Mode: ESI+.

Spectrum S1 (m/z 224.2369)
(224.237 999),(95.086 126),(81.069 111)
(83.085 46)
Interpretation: The ion is C15H30N+. (p = 0.99). RT 10.0 min.
Peaks: m/z 224.237 precursor | m/z 95.086 C7H11+ | m/z 83.085 C6H11+ | m/z 81.069 C6H9+

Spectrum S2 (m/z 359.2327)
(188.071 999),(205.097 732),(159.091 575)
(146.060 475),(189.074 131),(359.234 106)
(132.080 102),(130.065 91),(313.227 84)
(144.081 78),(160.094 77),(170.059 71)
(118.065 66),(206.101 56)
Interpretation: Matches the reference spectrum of C10:0 N-Acyl Tryptophan. Formula C21H30N2O3, ion [M+H]+, structure CCCCCCCCCC(=O)NC(Cc1c[nH]c2ccccc12)C(=O)O. RT 11.0 min.
Peaks: m/z 359.234 precursor | m/z 313.227 C20H29N2O+ (CH2O2 lost) | m/z 205.097 C11H13N2O2+ (piece *NC(Cc1c[nH]c2ccccc12)C(=O)O) | m/z 188.071 C11H10NO2+ (piece *C(Cc1c[nH]c2ccccc12)C(=O)O) | m/z 170.059 C11H8NO+ | m/z 159.091 C10H11N2+ tryptophan immonium | m/z 146.060 C9H8NO+ | m/z 144.081 C10H10N+ | m/z 132.080 C9H10N+ (piece *Cc1c[nH]c2ccccc12) | m/z 130.065 C9H8N+ indolylmethyl (quinolinium) | m/z 118.065 C8H8N+ (piece *c1c[nH]c2ccccc12)

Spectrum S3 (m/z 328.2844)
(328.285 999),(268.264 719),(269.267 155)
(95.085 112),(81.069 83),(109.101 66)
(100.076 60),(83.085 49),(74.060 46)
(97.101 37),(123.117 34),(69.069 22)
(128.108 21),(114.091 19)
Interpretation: The ion is C19H38NO3+. (p = 0.95). RT 10.2 min.
Peaks: m/z 328.285 precursor | m/z 268.264 C17H34NO+ (C2H4O2 lost) | m/z 123.117 C9H15+ | m/z 109.101 C8H13+ | m/z 100.076 C5H10NO+ | m/z 97.101 C7H13+ | m/z 95.085 C7H11+ | m/z 83.085 C6H11+ | m/z 81.069 C6H9+ | m/z 74.060 C3H8NO+

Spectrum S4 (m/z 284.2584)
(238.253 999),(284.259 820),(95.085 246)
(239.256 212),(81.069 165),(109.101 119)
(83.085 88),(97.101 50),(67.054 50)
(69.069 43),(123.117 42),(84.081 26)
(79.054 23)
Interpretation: C17H34NO2+; most likely C17H33NO2 as [M+H]+. No structure assigned. (p = 0.96). RT 10.3 min.
Candidates for C17H33NO2 [M+H]+, with the chance of each: 0.09 CCCCCCCCCCCC1CCCC(C(=O)O)N1 (in silico) | 0.08 CCCCCCC=CCCCCCCCC(N)C(=O)O (in silico) | 0.08 5-dodecylpyrrolidine-2-carboxylic acid, CCCCCCCCCCCCC1CCC(C(=O)O)N1 | 0.75 none of these
Peaks: m/z 284.259 precursor | m/z 238.253 C16H32N+ (CH2O2 lost) | m/z 123.117 C9H15+ | m/z 109.101 C8H13+ | m/z 97.101 C7H13+ | m/z 95.085 C7H11+ | m/z 83.085 C6H11+ | m/z 81.069 C6H9+ | m/z 69.069 C5H9+ | m/z 67.054 C5H7+

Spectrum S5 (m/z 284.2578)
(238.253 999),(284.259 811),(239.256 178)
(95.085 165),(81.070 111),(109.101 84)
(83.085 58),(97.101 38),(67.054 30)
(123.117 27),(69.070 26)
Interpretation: C17H34NO2+; most likely C17H33NO2 as [M+H]+. No structure assigned. (p = 0.96). RT 10.3 min.
Candidates for C17H33NO2 [M+H]+, with the chance of each: 0.09 CCCCCCCCCCCC1CCCC(C(=O)O)N1 (in silico) | 0.08 CCCCCCC=CCCCCCCCC(N)C(=O)O (in silico) | 0.08 5-dodecylpyrrolidine-2-carboxylic acid, CCCCCCCCCCCCC1CCC(C(=O)O)N1 | 0.75 none of these
Peaks: m/z 284.259 precursor | m/z 238.253 C16H32N+ (CH2O2 lost) | m/z 109.101 C8H13+ | m/z 95.085 C7H11+ | m/z 83.085 C6H11+ | m/z 81.070 C6H9+

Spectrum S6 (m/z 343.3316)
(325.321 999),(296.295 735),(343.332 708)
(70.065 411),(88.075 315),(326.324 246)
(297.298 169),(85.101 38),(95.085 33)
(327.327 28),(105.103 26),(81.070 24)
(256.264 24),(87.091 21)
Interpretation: C20H43N2O2+; most likely C20H42N2O2 as [M+H]+. No structure assigned. (p = 0.94). RT 11.3 min.
Peaks: m/z 343.332 precursor | m/z 325.321 C20H41N2O+ (H2O lost) | m/z 296.295 C19H38NO+ (CH5NO lost) | m/z 88.075 C4H10NO+ | m/z 70.065 C4H8N+

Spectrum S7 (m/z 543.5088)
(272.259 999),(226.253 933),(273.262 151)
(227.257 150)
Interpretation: The ion is C32H67N2O4+. (p = 0.99). RT 10.4 min.
Peaks: m/z 272.259 C16H34NO2+ | m/z 226.253 C15H32N+

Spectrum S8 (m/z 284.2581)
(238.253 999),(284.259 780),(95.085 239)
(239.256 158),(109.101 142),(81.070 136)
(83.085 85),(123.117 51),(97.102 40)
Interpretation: C17H34NO2+; most likely C17H33NO2 as [M+H]+. No structure assigned. (p = 0.96). RT 10.5 min.
Candidates for C17H33NO2 [M+H]+, with the chance of each: 0.09 CCCCCCCCCCCC1CCCC(C(=O)O)N1 (in silico) | 0.08 CCCCCCC=CCCCCCCCC(N)C(=O)O (in silico) | 0.08 5-dodecylpyrrolidine-2-carboxylic acid, CCCCCCCCCCCCC1CCC(C(=O)O)N1 | 0.75 none of these
Peaks: m/z 284.259 precursor | m/z 238.253 C16H32N+ (CH2O2 lost) | m/z 123.117 C9H15+ | m/z 109.101 C8H13+ | m/z 97.102 C7H13+ | m/z 95.085 C7H11+ | m/z 83.085 C6H11+ | m/z 81.070 C6H9+

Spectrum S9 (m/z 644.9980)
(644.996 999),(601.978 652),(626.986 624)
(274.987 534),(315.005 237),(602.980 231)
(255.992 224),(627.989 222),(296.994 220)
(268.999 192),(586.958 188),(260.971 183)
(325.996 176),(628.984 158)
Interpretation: Unknown. RT 10.9 min.

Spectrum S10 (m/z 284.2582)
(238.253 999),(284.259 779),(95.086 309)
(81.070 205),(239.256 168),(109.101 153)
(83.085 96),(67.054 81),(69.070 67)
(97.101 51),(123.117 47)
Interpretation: C17H34NO2+; most likely C17H33NO2 as [M+H]+. No structure assigned. (p = 0.96). RT 10.5 min.
Candidates for C17H33NO2 [M+H]+, with the chance of each: 0.09 CCCCCCCCCCCC1CCCC(C(=O)O)N1 (in silico) | 0.08 CCCCCCC=CCCCCCCCC(N)C(=O)O (in silico) | 0.08 5-dodecylpyrrolidine-2-carboxylic acid, CCCCCCCCCCCCC1CCC(C(=O)O)N1 | 0.75 none of these
Peaks: m/z 284.259 precursor | m/z 238.253 C16H32N+ (CH2O2 lost) | m/z 123.117 C9H15+ | m/z 109.101 C8H13+ | m/z 97.101 C7H13+ | m/z 95.086 C7H11+ | m/z 83.085 C6H11+ | m/z 81.070 C6H9+ | m/z 69.070 C5H9+ | m/z 67.054 C5H7+

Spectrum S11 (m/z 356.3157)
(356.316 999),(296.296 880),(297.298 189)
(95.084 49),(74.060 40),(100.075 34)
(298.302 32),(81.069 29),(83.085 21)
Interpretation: C21H42NO3+; most likely C21H41NO3 as [M+H]+. No structure assigned. (p = 0.90). RT 11.5 min.
Peaks: m/z 356.316 precursor | m/z 296.296 C19H38NO+ (C2H4O2 lost) | m/z 95.084 C7H11+ | m/z 74.060 C3H8NO+

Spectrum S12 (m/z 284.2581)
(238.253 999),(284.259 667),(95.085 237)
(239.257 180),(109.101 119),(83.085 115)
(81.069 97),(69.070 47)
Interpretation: C17H34NO2+; most likely C17H33NO2 as [M+H]+. No structure assigned. (p = 0.96). RT 10.6 min.
Candidates for C17H33NO2 [M+H]+, with the chance of each: 0.09 CCCCCCCCCCCC1CCCC(C(=O)O)N1 (in silico) | 0.08 CCCCCCC=CCCCCCCCC(N)C(=O)O (in silico) | 0.08 5-dodecylpyrrolidine-2-carboxylic acid, CCCCCCCCCCCCC1CCC(C(=O)O)N1 | 0.75 none of these
Peaks: m/z 284.259 precursor | m/z 238.253 C16H32N+ (CH2O2 lost) | m/z 109.101 C8H13+ | m/z 95.085 C7H11+ | m/z 83.085 C6H11+ | m/z 81.069 C6H9+ | m/z 69.070 C5H9+

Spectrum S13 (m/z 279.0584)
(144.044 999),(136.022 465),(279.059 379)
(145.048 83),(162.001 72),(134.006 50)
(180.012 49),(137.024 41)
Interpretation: C16H11N2OS+; most likely C16H10N2OS as [M+H]+. No structure assigned. (p = 0.99). RT 10.8 min.
Candidates for C16H10N2OS [M+H]+, with the chance of each: 0.21 O=C(c1nc2ccccc2s1)c1c[nH]c2ccccc12 (in silico) | 0.79 none of these
Peaks: m/z 279.059 precursor | m/z 144.044 C9H6NO+ | m/z 136.022 C7H6NS+ | m/z 134.006 C7H4NS+

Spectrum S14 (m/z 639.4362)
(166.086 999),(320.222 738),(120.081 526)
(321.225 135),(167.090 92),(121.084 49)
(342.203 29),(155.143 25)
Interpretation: The ion is C38H59N2O6+. Class: Carboxylic acids and derivatives. (p = 0.97). RT 11.3 min.
Peaks: m/z 320.222 C19H30NO3+ | m/z 166.086 C9H12NO2+ | m/z 120.081 C8H10N+

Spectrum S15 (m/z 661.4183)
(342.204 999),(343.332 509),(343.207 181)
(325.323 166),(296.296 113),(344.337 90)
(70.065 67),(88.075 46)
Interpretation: The ion is C38H58N2NaO6+. Class: Carboxylic acids and derivatives. (p = 0.94). RT 11.3 min.
Peaks: m/z 296.296 C19H38NO+ | m/z 88.075 C4H10NO+ | m/z 70.065 C4H8N+

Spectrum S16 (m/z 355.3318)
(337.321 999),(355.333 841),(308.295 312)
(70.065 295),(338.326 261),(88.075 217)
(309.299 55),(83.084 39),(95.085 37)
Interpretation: C21H43N2O2+; most likely C21H42N2O2 as [M+H]+. No structure assigned. (p = 0.72). RT 11.1 min.
Peaks: m/z 355.333 precursor | m/z 337.321 C21H41N2O+ (H2O lost) | m/z 308.295 C20H38NO+ (CH5NO lost) | m/z 88.075 C4H10NO+ | m/z 70.065 C4H8N+

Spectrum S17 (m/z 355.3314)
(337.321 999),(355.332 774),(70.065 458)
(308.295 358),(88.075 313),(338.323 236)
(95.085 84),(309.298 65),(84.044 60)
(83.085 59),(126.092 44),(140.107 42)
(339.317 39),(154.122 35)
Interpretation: C21H43N2O2+; most likely C21H42N2O2 as [M+H]+. No structure assigned. (p = 0.71). RT 11.1 min.
Peaks: m/z 355.332 precursor | m/z 337.321 C21H41N2O+ (H2O lost) | m/z 308.295 C20H38NO+ (CH5NO lost) | m/z 140.107 C8H14NO+ | m/z 126.092 C7H12NO+ | m/z 95.085 C7H11+ | m/z 88.075 C4H10NO+ | m/z 84.044 C4H6NO+ | m/z 83.085 C6H11+ | m/z 70.065 C4H8N+

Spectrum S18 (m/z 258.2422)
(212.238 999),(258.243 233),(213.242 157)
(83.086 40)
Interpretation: C15H32NO2+; most likely C15H31NO2 as [M+H]+. No structure assigned. (p = 1.00). RT 9.9 min.
Candidates for C15H31NO2 [M+H]+, with the chance of each: 0.26 2-aminopentadecanoic acid, CCCCCCCCCCCCCC(N)C(=O)O | 0.74 none of these
Peaks: m/z 258.243 precursor | m/z 212.238 C14H30N+ (CH2O2 lost)

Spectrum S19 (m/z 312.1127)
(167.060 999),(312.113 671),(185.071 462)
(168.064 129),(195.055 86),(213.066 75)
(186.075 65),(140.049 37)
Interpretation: C20H14N3O+; most likely C20H13N3O as [M+H]+. No structure assigned. (p = 0.99). RT 9.9 min.
Candidates for C20H13N3O [M+H]+, with the chance of each: 0.50 (1H-Indol-3-yl)(9H-pyrido[3,4-b]indol-1-yl)methanone, O=C(c1c[nH]c2ccccc12)c1nccc2c1[nH]c1ccccc12 | 0.12 Marinoquinoline F, O=C(c1c[nH]c2ccccc12)c1nc2ccccc2c2cc[nH]c12 | 0.38 none of these
Peaks: m/z 312.113 precursor | m/z 195.055 C12H7N2O+ | m/z 185.071 C11H9N2O+ | m/z 167.060 C11H7N2+

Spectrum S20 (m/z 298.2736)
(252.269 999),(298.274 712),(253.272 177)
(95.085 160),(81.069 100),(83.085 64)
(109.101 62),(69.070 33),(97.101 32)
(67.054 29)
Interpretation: C18H36NO2+; most likely C18H35NO2 as [M+H]+. No structure assigned. (p = 0.95). RT 11.0 min.
Candidates for C18H35NO2 [M+H]+, with the chance of each: 0.41 2-aminooctadec-9-enoic acid, CCCCCCCCC=CCCCCCCC(N)C(=O)O | 0.06 6-dodecylpiperidine-2-carboxylic acid, CCCCCCCCCCCCC1CCCC(C(=O)O)N1 | 0.53 none of these
Peaks: m/z 298.274 precursor | m/z 252.269 C17H34N+ (CH2O2 lost) | m/z 109.101 C8H13+ | m/z 95.085 C7H11+ | m/z 83.085 C6H11+ | m/z 81.069 C6H9+

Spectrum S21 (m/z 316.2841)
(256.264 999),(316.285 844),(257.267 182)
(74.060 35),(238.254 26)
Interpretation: C18H38NO3+; most likely C18H37NO3 as [M+H]+. No structure assigned. (p = 0.99). RT 10.3 min.
Peaks: m/z 316.285 precursor | m/z 256.264 C16H34NO+ (C2H4O2 lost)

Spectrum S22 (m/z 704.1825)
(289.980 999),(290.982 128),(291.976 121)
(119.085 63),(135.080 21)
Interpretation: Unknown. RT 10.0 min.

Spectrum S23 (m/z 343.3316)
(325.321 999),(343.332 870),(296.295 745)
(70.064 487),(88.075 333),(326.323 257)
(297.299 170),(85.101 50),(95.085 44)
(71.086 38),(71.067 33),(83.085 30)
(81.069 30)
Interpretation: C20H43N2O2+; most likely C20H42N2O2 as [M+H]+. No structure assigned. (p = 0.94). RT 11.2 min.
Peaks: m/z 343.332 precursor | m/z 325.321 C20H41N2O+ (H2O lost) | m/z 296.295 C19H38NO+ (CH5NO lost) | m/z 95.085 C7H11+ | m/z 88.075 C4H10NO+ | m/z 85.101 C6H13+ | m/z 70.064 C4H8N+

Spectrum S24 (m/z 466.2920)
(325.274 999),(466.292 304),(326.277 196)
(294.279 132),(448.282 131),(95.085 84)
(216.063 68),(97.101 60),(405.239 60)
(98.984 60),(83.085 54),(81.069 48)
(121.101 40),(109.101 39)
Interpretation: Fragments are those of a lysophosphatidylethanolamine. Mass fits LPE 17:1, C22H44NO7P, as [M+H]+. RT 11.4 min.
Peaks: m/z 466.292 precursor | m/z 448.282 C22H43NO6P+ (H2O lost) | m/z 405.239 C20H38O6P+ (C2H7NO lost) | m/z 325.274 C20H37O3+ | m/z 294.279 C19H36NO+ | m/z 216.063 C5H15NO6P+ | m/z 98.984 H4O4P+ | m/z 97.101 C7H13+ | m/z 95.085 C7H11+ | m/z 83.085 C6H11+ | m/z 81.069 C6H9+

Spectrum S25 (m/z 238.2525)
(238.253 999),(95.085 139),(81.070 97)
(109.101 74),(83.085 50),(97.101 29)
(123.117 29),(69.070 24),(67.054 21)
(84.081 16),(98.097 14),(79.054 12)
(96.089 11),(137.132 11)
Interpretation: The ion is C16H32N+. (p = 1.00). RT 10.3 min.
Peaks: m/z 238.253 precursor | m/z 137.132 C10H17+ | m/z 123.117 C9H15+ | m/z 109.101 C8H13+ | m/z 98.097 C6H12N+ | m/z 97.101 C7H13+ | m/z 95.085 C7H11+ | m/z 84.081 C5H10N+ | m/z 83.085 C6H11+ | m/z 81.070 C6H9+ | m/z 79.054 C6H7+ | m/z 69.070 C5H9+ | m/z 67.054 C5H7+

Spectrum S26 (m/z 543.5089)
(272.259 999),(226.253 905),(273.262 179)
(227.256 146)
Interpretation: The ion is C32H67N2O4+. (p = 0.99). RT 10.4 min.
Peaks: m/z 272.259 C16H34NO2+ | m/z 226.253 C15H32N+

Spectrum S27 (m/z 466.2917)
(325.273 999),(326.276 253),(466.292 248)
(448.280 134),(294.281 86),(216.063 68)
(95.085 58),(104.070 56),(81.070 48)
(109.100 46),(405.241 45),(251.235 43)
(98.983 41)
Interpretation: [M+H]+ of LPE 17:1, C22H44NO7P (rule-based lipid annotation). RT 11.4 min.
Peaks: m/z 466.292 precursor | m/z 448.280 C22H43NO6P+ (H2O lost) | m/z 405.241 C20H38O6P+ (C2H7NO lost) | m/z 325.273 C20H37O3+ | m/z 251.235 C17H31O+ | m/z 216.063 C5H15NO6P+ | m/z 109.100 C8H13+ | m/z 104.070 C4H10NO2+ | m/z 98.983 H4O4P+ | m/z 95.085 C7H11+ | m/z 81.070 C6H9+

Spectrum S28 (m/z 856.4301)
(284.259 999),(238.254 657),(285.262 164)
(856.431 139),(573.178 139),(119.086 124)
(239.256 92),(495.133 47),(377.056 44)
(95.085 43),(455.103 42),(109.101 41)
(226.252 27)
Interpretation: Unassigned. RT 10.4 min.

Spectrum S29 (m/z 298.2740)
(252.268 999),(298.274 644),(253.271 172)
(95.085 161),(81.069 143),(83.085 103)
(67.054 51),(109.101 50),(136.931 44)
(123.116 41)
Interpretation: C18H36NO2+; most likely C18H35NO2 as [M+H]+. No structure assigned. (p = 0.95). RT 11.2 min.
Candidates for C18H35NO2 [M+H]+, with the chance of each: 0.41 2-aminooctadec-9-enoic acid, CCCCCCCCC=CCCCCCCC(N)C(=O)O | 0.06 6-dodecylpiperidine-2-carboxylic acid, CCCCCCCCCCCCC1CCCC(C(=O)O)N1 | 0.53 none of these
Peaks: m/z 298.274 precursor | m/z 252.268 C17H34N+ (CH2O2 lost) | m/z 123.116 C9H15+ | m/z 109.101 C8H13+ | m/z 95.085 C7H11+ | m/z 83.085 C6H11+ | m/z 81.069 C6H9+ | m/z 67.054 C5H7+

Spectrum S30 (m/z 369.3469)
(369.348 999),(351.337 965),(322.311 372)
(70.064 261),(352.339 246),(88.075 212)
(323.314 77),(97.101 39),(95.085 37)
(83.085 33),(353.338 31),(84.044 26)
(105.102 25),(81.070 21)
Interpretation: C22H45N2O2+; most likely C22H44N2O2 as [M+H]+. No structure assigned. (p = 0.74). RT 11.6 min.
Peaks: m/z 369.348 precursor | m/z 351.337 C22H43N2O+ (H2O lost) | m/z 322.311 C21H40NO+ (CH5NO lost) | m/z 97.101 C7H13+ | m/z 88.075 C4H10NO+ | m/z 70.064 C4H8N+

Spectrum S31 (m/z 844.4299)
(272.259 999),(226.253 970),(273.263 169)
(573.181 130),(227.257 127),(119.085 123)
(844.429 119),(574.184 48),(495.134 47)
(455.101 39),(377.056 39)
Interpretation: Not annotated. RT 10.4 min.

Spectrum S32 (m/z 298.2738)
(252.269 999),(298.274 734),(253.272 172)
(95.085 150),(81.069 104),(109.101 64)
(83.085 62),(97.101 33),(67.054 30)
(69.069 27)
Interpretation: The ion is C18H36NO2+. (p = 1.00). RT 11.0 min.
Peaks: m/z 298.274 precursor | m/z 252.269 C17H34N+ (CH2O2 lost) | m/z 109.101 C8H13+ | m/z 95.085 C7H11+ | m/z 83.085 C6H11+ | m/z 81.069 C6H9+

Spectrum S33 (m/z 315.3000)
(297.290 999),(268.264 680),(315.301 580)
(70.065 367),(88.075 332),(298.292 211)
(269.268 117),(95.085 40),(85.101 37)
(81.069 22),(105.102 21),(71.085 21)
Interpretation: The ion is C18H39N2O2+. (p = 0.98). RT 10.0 min.
Peaks: m/z 315.301 precursor | m/z 297.290 C18H37N2O+ (H2O lost) | m/z 268.264 C17H34NO+ (CH5NO lost) | m/z 95.085 C7H11+ | m/z 88.075 C4H10NO+ | m/z 70.065 C4H8N+

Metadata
Sample origin: Burkholderia
MS platform: impact
Strain: Burkholderia cenocepacia J2315
Extract: ethyl acetate
Time: 48 h
Medium: LB
Treatment: untreated control
Study: Burkholderia trimethoprim LB
